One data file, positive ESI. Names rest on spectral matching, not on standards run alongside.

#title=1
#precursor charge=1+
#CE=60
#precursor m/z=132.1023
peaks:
58.0661 (I=10000) [C3H8N+]
132.1022 (I=7690) [C6H14NO2+ precursor]
59.0739 (I=5986)
72.9380 (I=2791)
90.9484 (I=870)
90.0557 (I=330)
113.9641 (I=324)
72.0816 (I=252)
86.0608 (I=222)
-> Composition C6H14NO2+; not identified further. Estimated probability 1.00. Retention 1.4 min.
Structure candidates, most likely first: Alanine betaine, CC(C(=O)[O-])[N+](C)(C)C as [M+H]+ (19%); Beta-alanine betaine, C[N+](C)(C)CCC(=O)[O-] as [M+H]+ (5%); (3-hydroxy-2-oxopropyl)-trimethylazanium, C[N+](C)(C)CC(=O)CO as [M]+ (5%); (1-hydroxy-2-oxopropyl)-trimethylazanium, CC(=O)C(O)[N+](C)(C)C as [M]+ (4%); not listed (67%)

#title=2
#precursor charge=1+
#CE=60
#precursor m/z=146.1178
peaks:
87.0448 (I=10000) [C4H7O2+]
146.1178 (I=6650) [C7H16NO2+ precursor]
60.0817 (I=4849) [C3H10N+]
55.9353 (I=1479)
100.0763 (I=1208) [C5H10NO+]
82.0659 (I=922) [C5H8N+]
128.9511 (I=641)
84.0817 (I=637) [C5H10N+]
58.0661 (I=519) [C3H8N+]
72.0817 (I=455) [C4H10N+]
55.0551 (I=305)
118.9679 (I=280)
105.0039 (I=272)
72.9380 (I=257)
100.0246 (I=213)
86.9935 (I=203)
128.0199 (I=202)
-> Composition C7H16NO2+; not identified further. Estimated probability 1.00. Retention 1.5 min.
Structure candidates for C7H16NO2 [M]+, most likely first: Acetylcholine, CC(=O)OCC[N+](C)(C)C (40%); Deoxycarnitine, C[N+](C)(C)CCCC(=O)O (13%); not listed (47%)

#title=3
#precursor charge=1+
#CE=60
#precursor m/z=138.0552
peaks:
96.0450 (I=10000) [C5H6NO+]
138.0551 (I=5269) [C7H8NO2+ precursor]
69.0344 (I=2361) [C4H5O+]
68.0504 (I=1213) [C4H6N+]
82.0659 (I=958) [C5H8N+]
110.0604 (I=901) [C6H8NO+]
94.0658 (I=865) [C6H8N+]
65.0394 (I=378)
67.0425 (I=327)
97.0484 (I=321)
97.0289 (I=257)
55.0188 (I=227)
-> Composition C7H8NO2+; not identified further. Estimated probability 1.00. Retention 1.5 min.

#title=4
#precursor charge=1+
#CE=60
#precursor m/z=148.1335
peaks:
148.1334 (I=10000) [C7H18NO2+ precursor]
60.0817 (I=2952) [C3H10N+]
58.0661 (I=399) [C3H8N+]
84.0452 (I=230)
-> Composition C7H18NO2+; not identified further. Estimated probability 0.97. Retention 1.5 min.

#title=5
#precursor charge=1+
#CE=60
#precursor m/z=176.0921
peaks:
70.0660 (I=10000) [C4H8N+]
98.0607 (I=6001) [C5H8NO+]
87.0448 (I=5898) [C4H7O2+]
116.0711 (I=2634) [C5H10NO2+]
176.0918 (I=2615) [C7H14NO4+ precursor]
84.0816 (I=2329) [C5H10N+]
69.0344 (I=1678) [C4H5O+]
130.0866 (I=1642) [C6H12NO2+]
55.9354 (I=1346)
112.0762 (I=1305) [C6H10NO+]
72.9380 (I=1179)
159.0766 (I=1110)
113.0716 (I=1060)
68.0503 (I=847) [C4H6N+]
140.0707 (I=812) [C7H10NO2+]
71.0693 (I=651)
128.9510 (I=484)
71.0499 (I=469) [C4H7O+]
-> Likely formula C7H13NO4 ([M+H]+, ion C7H14NO4+). Likely class: Carboxylic acids and derivatives. Estimated probability 0.97. Retention 1.5 min.
Structure candidates for C7H13NO4 [M+H]+, most likely first: Spermidic acid, O=C(O)CCCNCCC(=O)O (39%); not listed (61%)

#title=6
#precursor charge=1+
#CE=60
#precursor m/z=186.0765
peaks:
138.0552 (I=10000) [C7H8NO2+]
96.0451 (I=8472) [C5H6NO+]
144.0658 (I=4414) [C6H10NO3+]
126.0554 (I=3240) [C6H8NO2+]
70.0661 (I=3123) [C4H8N+]
84.0452 (I=2786) [C4H6NO+]
98.0608 (I=2747) [C5H8NO+]
69.0344 (I=2615) [C4H5O+]
81.0343 (I=2158) [C5H5O+]
97.0290 (I=2104) [C5H5O2+]
113.0003 (I=1925)
80.0504 (I=1797) [C5H6N+]
68.0504 (I=1779) [C4H6N+]
72.9379 (I=1676)
56.0505 (I=1555) [C3H6N+]
53.0396 (I=1486) [C4H5+]
186.0750 (I=1449) [C8H12NO4+ precursor]
55.0188 (I=1421) [C3H3O+]
-> Composition C8H12NO4+; not identified further. Estimated probability 1.00. Retention 1.5 min.

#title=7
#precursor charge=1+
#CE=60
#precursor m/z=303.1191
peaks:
70.0660 (I=10000) [C4H8N+]
84.0815 (I=7930) [C5H10N+]
202.0714 (I=5552) [C8H12NO5+]
68.0503 (I=3403) [C4H6N+]
184.0609 (I=3223) [C8H10NO4+]
86.0608 (I=2979) [C4H8NO+]
112.0400 (I=2778) [C5H6NO2+]
54.0347 (I=2659) [C3H4N+]
56.0505 (I=2515) [C3H6N+]
112.0764 (I=2397) [C6H10NO+]
88.0400 (I=2115) [C3H6NO2+]
84.0453 (I=2036) [C4H6NO+]
72.0816 (I=2020) [C4H10N+]
100.0402 (I=2006) [C4H6NO2+]
82.0659 (I=1902) [C5H8N+]
140.0710 (I=1823) [C7H10NO2+]
303.1190 (I=1624) [C12H19N2O7+ precursor]
57.0344 (I=1470) [C3H5O+]
-> Composition C12H19N2O7+; not identified further. Likely class: Carboxylic acids and derivatives. Estimated probability 0.99. Retention 1.6 min.

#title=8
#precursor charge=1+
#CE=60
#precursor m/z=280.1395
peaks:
84.0816 (I=10000) [C5H10N+]
262.1291 (I=9082) [C11H20NO6+]
55.0552 (I=8628) [C4H7+]
72.9379 (I=6753)
149.0236 (I=4756) [C8H5O3+]
55.9352 (I=4246)
101.0603 (I=1958) [C5H9O2+]
100.0762 (I=1904) [C5H10NO+]
150.0270 (I=1807)
112.0765 (I=1752) [C6H10NO+]
59.9311 (I=1583)
90.9484 (I=1456)
56.0503 (I=1445) [C3H6N+]
59.0501 (I=1404) [C3H7O+]
280.1410 (I=1234) [C11H22NO7+ precursor]
82.0659 (I=1223) [C5H8N+]
196.0976 (I=1215) [C10H14NO3+]
73.0294 (I=1187) [C3H5O2+]
-> Likely formula C11H21NO7 ([M+H]+, ion C11H22NO7+). Estimated probability 0.96. Retention 2.0 min.
Structure candidates for C11H21NO7 [M+H]+, most likely first: O=C(O)CCCCNCC(=O)C(O)C(O)C(O)CO (18%); O=C(O)CCCCNCC1(O)OC(CO)C(O)C1O (in silico) (11%); not listed (71%)

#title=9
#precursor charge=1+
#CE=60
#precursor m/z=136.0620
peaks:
136.0620 (I=10000) [C5H6N5+ precursor]
119.0356 (I=2937) [C5H3N4+]
94.0407 (I=586) [C4H4N3+]
92.0250 (I=523) [C4H2N3+]
67.0300 (I=345) [C3H3N2+]
109.0512 (I=186) [C4H5N4+]
72.9380 (I=95)
65.0142 (I=77) [C3HN2+]
55.0300 (I=72) [C2H3N2+]
82.0409 (I=71) [C3H4N3+]
-> [M+H]+, C5H5N5, Nc1nc[nH]c2ncnc1-2, Adenine [level 2]. Belongs to Organoheterocyclic compounds / Imidazopyrimidines. Retention 2.1 min.

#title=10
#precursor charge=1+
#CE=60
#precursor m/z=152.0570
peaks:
152.0571 (I=10000) [C5H6N5O+ precursor]
110.0353 (I=3359) [C4H4N3O+]
135.0303 (I=2308) [C5H3N4O+]
128.0457 (I=1766)
109.0525 (I=1393)
55.0300 (I=973) [C2H3N2+]
82.0407 (I=543) [C3H4N3+]
80.0251 (I=535) [C3H2N3+]
107.0358 (I=470) [C4H3N4+]
80.0504 (I=385)
134.0463 (I=340) [C5H4N5+]
96.0450 (I=293)
92.9004 (I=266)
93.0089 (I=255) [C4HN2O+]
81.0581 (I=85)
57.0345 (I=75)
-> Composition C5H6N5O+; not identified further. Likely class: Imidazopyrimidines. Estimated probability 1.00. Retention 2.1 min.

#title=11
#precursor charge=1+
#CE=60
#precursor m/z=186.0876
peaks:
186.0876 (I=10000) [C7H12N3O3+ precursor]
87.0560 (I=5024) [C3H7N2O+]
140.0820 (I=1333) [C6H10N3O+]
115.0506 (I=1237) [C4H7N2O2+]
69.0456 (I=1083) [C3H5N2+]
72.0453 (I=947) [C3H6NO+]
158.0929 (I=820) [C6H12N3O2+]
70.0660 (I=815) [C4H8N+]
55.9354 (I=646)
118.9679 (I=626)
122.0966 (I=589)
72.9379 (I=578)
140.1070 (I=474)
84.0815 (I=432) [C5H10N+]
67.0552 (I=415) [C5H7+]
126.0916 (I=408)
168.1021 (I=371)
56.0504 (I=363) [C3H6N+]
-> Composition C7H12N3O3+; not identified further. Estimated probability 0.92. Retention 2.1 min.

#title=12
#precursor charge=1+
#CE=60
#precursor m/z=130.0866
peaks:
84.0815 (I=10000) [C5H10N+]
130.0865 (I=1260) [C6H12NO2+ precursor]
56.0504 (I=873) [C3H6N+]
71.9301 (I=729)
70.0660 (I=524) [C4H8N+]
72.9380 (I=484)
70.9426 (I=402)
84.0452 (I=386)
125.9613 (I=363)
107.9509 (I=255)
85.0848 (I=218)
67.0551 (I=213)
55.0552 (I=206)
-> Likely formula C6H11NO2 ([M+H]+, ion C6H12NO2+). Likely class: Carboxylic acids and derivatives. Estimated probability 0.96. Retention 2.1 min.
Structure candidates for C6H11NO2 [M+H]+, most likely first: Pipecolic acid, O=C(O)C1CCCCN1 (48%); N-Methyl-L-proline, CN1CCCC1C(=O)O (4%); not listed (48%)

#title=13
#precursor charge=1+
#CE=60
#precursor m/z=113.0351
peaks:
113.0350 (I=10000) [C4H5N2O2+ precursor]
70.0296 (I=7793) [C3H4NO+]
96.0086 (I=5469) [C4H2NO2+]
72.9380 (I=3813)
90.9484 (I=931)
95.0245 (I=554) [C4H3N2O+]
68.0140 (I=409) [C3H2NO+]
53.0031 (I=206)
97.0119 (I=188)
-> Uracil, C4H4N2O2, [M+H]+, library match (level 2). SMILES O=c1cc[nH]c(=O)[nH]1. Class: Diazines. Retention 2.1 min.

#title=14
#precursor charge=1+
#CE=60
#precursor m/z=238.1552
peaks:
58.0661 (I=10000) [C3H8N+]
72.0816 (I=3540) [C4H10N+]
150.0552 (I=3052) [C8H8NO2+]
101.1079 (I=1279) [C5H13N2+]
176.0710 (I=1050)
132.0810 (I=751) [C9H10N+]
79.0551 (I=598) [C6H7+]
117.0580 (I=475)
95.0500 (I=473) [C6H7O+]
57.0583 (I=412)
130.0656 (I=365)
65.0394 (I=355)
106.0657 (I=351)
56.0505 (I=239)
164.0706 (I=235)
70.0659 (I=229)
-> Likely formula C12H19N3O2 ([M+H]+, ion C12H20N3O2+). Likely class: Benzene and substituted derivatives. Estimated probability 0.99. Retention 2.2 min.

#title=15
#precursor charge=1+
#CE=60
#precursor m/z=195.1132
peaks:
55.0552 (I=10000) [C4H7+]
95.0610 (I=5083) [C5H7N2+]
101.0603 (I=4299) [C5H9O2+]
59.0501 (I=2418) [C3H7O+]
195.1133 (I=1333) [C10H15N2O2+ precursor]
83.0500 (I=1290) [C5H7O+]
70.0660 (I=651) [C4H8N+]
125.0713 (I=648) [C6H9N2O+]
84.0815 (I=441) [C5H10N+]
112.0396 (I=412) [C5H6NO2+]
55.9353 (I=410)
71.9303 (I=274)
165.0700 (I=233)
53.0395 (I=207)
72.9379 (I=205)
-> Composition C10H15N2O2+; not identified further. Estimated probability 0.94. Retention 2.2 min.

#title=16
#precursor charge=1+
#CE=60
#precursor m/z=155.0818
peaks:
95.0610 (I=10000) [C5H7N2+]
137.0712 (I=3118) [C7H9N2O+]
109.0766 (I=1189) [C6H9N2+]
155.0816 (I=1007) [C7H11N2O2+ precursor]
68.0504 (I=909) [C4H6N+]
72.9380 (I=675)
54.0348 (I=280)
97.0291 (I=273)
96.0643 (I=238)
90.9484 (I=212)
-> Likely formula C7H10N2O2 ([M+H]+, ion C7H11N2O2+). Estimated probability 0.99. Retention 2.2 min.
Structure candidates for C7H10N2O2 [M+H]+, most likely first: 3-(1-methylimidazol-4-yl)propanoic acid, Cn1cnc(CCC(=O)O)c1 (23%); not listed (77%)

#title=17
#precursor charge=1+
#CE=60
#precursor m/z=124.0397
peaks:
124.0397 (I=10000) [C6H6NO2+ precursor]
80.0503 (I=4580) [C5H6N+]
96.0450 (I=3643) [C5H6NO+]
53.0395 (I=519) [C4H5+]
78.0346 (I=484) [C5H4N+]
68.0504 (I=173) [C4H6N+]
81.0536 (I=114)
79.0423 (I=97)
97.0483 (I=95)
-> [M+H]+ of nicotinic acid (C6H5NO2); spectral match. O=C(O)c1cccnc1 Could also be Isonicotinic acid (O=C(O)c1ccncc1). Belongs to Pyridines and derivatives. Retention 2.2 min.

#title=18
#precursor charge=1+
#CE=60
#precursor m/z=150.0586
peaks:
56.0504 (I=10000) [C3H6N+]
61.0116 (I=9922) [C2H5S+]
104.0534 (I=3547) [C4H10NS+]
133.0320 (I=2676) [C5H9O2S+]
102.0556 (I=1259) [C4H8NO2+]
87.0270 (I=1070) [C4H7S+]
74.0245 (I=877) [C2H4NO2+]
90.9040 (I=514)
74.0610 (I=500) [C3H8NO+]
150.0583 (I=453) [C5H12NO2S+ precursor]
84.0452 (I=262) [C4H6NO+]
85.0293 (I=230) [C4H5O2+]
72.9380 (I=228)
-> Level 2: Methionine | C5H11NO2S | [M+H]+ | CSCCC(N)C(=O)O. (Carboxylic acids and derivatives). Retention 2.2 min.

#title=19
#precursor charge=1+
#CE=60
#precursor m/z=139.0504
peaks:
93.0454 (I=10000) [C5H5N2+]
121.0400 (I=9580) [C6H5N2O+]
139.0504 (I=6299) [C6H7N2O2+ precursor]
95.0610 (I=2554) [C5H7N2+]
66.0347 (I=1935) [C4H4N+]
68.0504 (I=983) [C4H6N+]
57.9357 (I=837)
116.9733 (I=479)
97.0403 (I=466) [C4H5N2O+]
70.9427 (I=339)
54.9478 (I=287)
72.9380 (I=266)
122.0437 (I=257)
-> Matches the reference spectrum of Urocanic acid. Formula C6H6N2O2, ion [M+H]+, structure O=C(O)C=Cc1cnc[nH]1. Belongs to Organoheterocyclic compounds > Azoles. Retention 2.2 min.

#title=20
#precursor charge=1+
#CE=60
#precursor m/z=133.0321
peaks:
61.0116 (I=10000) [C2H5S+]
87.0270 (I=9556) [C4H7S+]
133.0321 (I=2856) [C5H9O2S+ precursor]
58.9960 (I=1748) [C2H3S+]
72.0037 (I=1249)
85.0114 (I=1096) [C4H5S+]
85.0292 (I=982) [C4H5O2+]
72.9380 (I=913)
74.9384 (I=823)
57.0344 (I=815) [C3H5O+]
53.0395 (I=764) [C4H5+]
73.9382 (I=594)
77.0064 (I=530) [C2H5OS+]
74.9906 (I=481) [C2H3OS+]
73.9307 (I=445)
105.0009 (I=421) [C3H5O2S+]
57.9357 (I=406)
74.0245 (I=391)
-> Composition C5H9O2S+; not identified further. Estimated probability 1.00. Retention 2.3 min.

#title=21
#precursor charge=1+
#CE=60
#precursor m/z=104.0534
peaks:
61.0116 (I=10000) [C2H5S+]
56.0504 (I=3054) [C3H6N+]
62.0610 (I=215)
-> Composition C4H10NS+; not identified further. May be an in-source fragment. Estimated probability 1.00. Retention 2.3 min.

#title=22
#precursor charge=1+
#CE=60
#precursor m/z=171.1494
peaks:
100.0763 (I=10000) [C5H10NO+]
72.0452 (I=5234) [C3H6NO+]
171.1495 (I=3965) [C9H19N2O+ precursor]
55.0552 (I=2173) [C4H7+]
71.9301 (I=2112)
72.9380 (I=1754)
89.0717 (I=1399) [C3H9N2O+]
148.9775 (I=1342)
125.9615 (I=1224)
58.0661 (I=944) [C3H8N+]
107.9510 (I=882)
68.0503 (I=811) [C4H6N+]
83.0864 (I=800) [C6H11+]
130.9664 (I=794)
89.9405 (I=736)
86.0608 (I=652) [C4H8NO+]
90.9483 (I=615)
70.9426 (I=600)
-> Composition C9H19N2O+; not identified further. Estimated probability 0.98. Retention 2.3 min.

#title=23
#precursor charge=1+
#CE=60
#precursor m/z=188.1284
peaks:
188.1284 (I=10000) [C9H18NO3+ precursor]
55.0552 (I=7573) [C4H7+]
70.0660 (I=6475) [C4H8N+]
82.0659 (I=2996) [C5H8N+]
101.0603 (I=2355) [C5H9O2+]
59.0501 (I=2246) [C3H7O+]
72.9379 (I=2197)
88.0764 (I=1797) [C4H10NO+]
83.0498 (I=1722) [C5H7O+]
84.0815 (I=1710) [C5H10N+]
128.0710 (I=1675) [C6H10NO2+]
126.0915 (I=1329) [C7H12NO+]
55.9353 (I=1260)
56.9431 (I=1145)
113.9641 (I=1132)
170.1177 (I=1060) [C9H16NO2+]
142.0867 (I=545) [C7H12NO2+]
123.0797 (I=534)
-> Composition C9H18NO3+; not identified further. Estimated probability 0.96. Retention 2.3 min.

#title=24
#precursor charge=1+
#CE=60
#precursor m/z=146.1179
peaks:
100.1127 (I=10000) [C6H14N+]
146.1178 (I=2034) [C7H16NO2+ precursor]
85.0893 (I=1396)
55.9354 (I=609)
73.0293 (I=551) [C3H5O2+]
55.0552 (I=544) [C4H7+]
70.0660 (I=432) [C4H8N+]
84.0816 (I=385)
59.0501 (I=326)
128.9512 (I=291)
72.0817 (I=215)
101.1159 (I=209)
-> Composition C7H16NO2+; not identified further. Likely class: Carboxylic acids and derivatives. Estimated probability 1.00. Retention 2.4 min.

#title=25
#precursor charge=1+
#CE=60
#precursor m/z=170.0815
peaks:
134.0603 (I=10000) [C8H8NO+]
152.0709 (I=5376) [C8H10NO2+]
170.0813 (I=1694) [C8H12NO3+ precursor]
79.0550 (I=1058) [C6H7+]
124.0761 (I=920) [C7H10NO+]
106.0657 (I=750) [C7H8N+]
95.0498 (I=710)
126.0552 (I=630)
81.0579 (I=548)
80.0502 (I=426) [C5H6N+]
96.0815 (I=360) [C6H10N+]
135.0637 (I=359)
55.9353 (I=327)
94.0657 (I=326) [C6H8N+]
53.0396 (I=295)
65.0396 (I=242)
100.0765 (I=228)
128.9512 (I=208)
-> [M+H]+ of pyridoxine (C8H11NO3); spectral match. Cc1ncc(CO)c(CO)c1O. Belongs to Organoheterocyclic compounds / Pyridines and derivatives. Retention 2.5 min.

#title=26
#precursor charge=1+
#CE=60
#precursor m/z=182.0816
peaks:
91.0549 (I=10000) [C7H7+ benzyl/tropylium]
136.0760 (I=5630) [C8H10NO+ tyrosine immonium]
95.0498 (I=4492) [C6H7O+]
119.0496 (I=3853) [C8H7O+]
123.0444 (I=3188) [C7H7O2+]
165.0550 (I=2242) [C9H9O3+]
96.0451 (I=2164)
87.0448 (I=1367)
147.0443 (I=963) [C9H7O2+]
107.0497 (I=947) [C7H7O+ hydroxybenzyl]
182.0814 (I=793) [C9H12NO3+ precursor]
113.9643 (I=564)
56.9432 (I=547)
65.0394 (I=518) [C5H5+]
72.9379 (I=444)
53.0395 (I=319)
118.0657 (I=231) [C8H8N+]
103.0548 (I=221) [C8H7+]
-> [M+H]+, C9H11NO3, NC(Cc1ccc(O)cc1)C(=O)O, Tyrosine [level 2]. Class: Carboxylic acids and derivatives. Retention 2.5 min.

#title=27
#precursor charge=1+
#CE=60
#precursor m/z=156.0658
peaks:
138.0552 (I=10000) [C7H8NO2+]
156.0657 (I=4885) [C7H10NO3+ precursor]
110.0606 (I=4248) [C6H8NO+]
110.0718 (I=2749)
82.0659 (I=2019) [C5H8N+]
65.0395 (I=1279) [C5H5+]
83.0611 (I=1151)
92.0502 (I=1054) [C6H6N+]
72.9379 (I=834)
74.9384 (I=834)
93.0454 (I=713)
132.9591 (I=638)
68.9435 (I=622)
67.9358 (I=610)
56.0504 (I=591) [C3H6N+]
68.0504 (I=569) [C4H6N+]
67.0425 (I=502)
55.0552 (I=458) [C4H7+]
-> Likely formula C7H9NO3 ([M+H]+, ion C7H10NO3+). Estimated probability 0.92. Retention 2.5 min.

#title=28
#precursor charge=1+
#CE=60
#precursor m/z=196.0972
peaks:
96.0450 (I=10000) [C5H6NO+]
55.0552 (I=8125) [C4H7+]
196.0971 (I=2893) [C10H14NO3+ precursor]
101.0603 (I=2450) [C5H9O2+]
59.0501 (I=1893) [C3H7O+]
83.0499 (I=1024) [C5H7O+]
68.0504 (I=491) [C4H6N+]
-> Composition C10H14NO3+; not identified further. Estimated probability 0.99. Retention 2.5 min.
Structure candidates for C10H13NO3 [M+H]+, most likely first: 5-(4-oxo-1-pyridinyl)pentanoic acid, O=C(O)CCCCn1ccc(=O)cc1 (14%); O=C([O-])CCCC[n+]1cccc(O)c1 (in silico) (3%); not listed (83%)

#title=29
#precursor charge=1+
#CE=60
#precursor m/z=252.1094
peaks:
136.0620 (I=10000) [C5H6N5+]
119.0356 (I=1000) [C5H3N4+]
137.0461 (I=712) [C5H5N4O+]
94.0406 (I=312) [C4H4N3+]
117.0551 (I=270)
73.0292 (I=268) [C3H5O2+]
55.0552 (I=220)
84.0815 (I=212)
-> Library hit: Deoxyadenosine; C10H13N5O3; [M+H]+; Nc1ncnc2c1ncn2C1CC(O)C(CO)O1. Could also be cordycepin (Nc1ncnc2c1ncn2C1OC(CO)CC1O). Compound class: Nucleosides, nucleotides, and analogues > Purine nucleosides. Retention 2.5 min.

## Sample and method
Species: Rattus norvegicus
Instrument: Thermo Q Exactive Orbitrap
Health: healthy control
Treatment: normal saline (control)
Material: feces
This injection: chromatography: Reversed phase; ACQUITY UPLC HSS T3 (100 x 2.1mm, 1.8um); duration: 2 weeks; sample source: normal saline
Study: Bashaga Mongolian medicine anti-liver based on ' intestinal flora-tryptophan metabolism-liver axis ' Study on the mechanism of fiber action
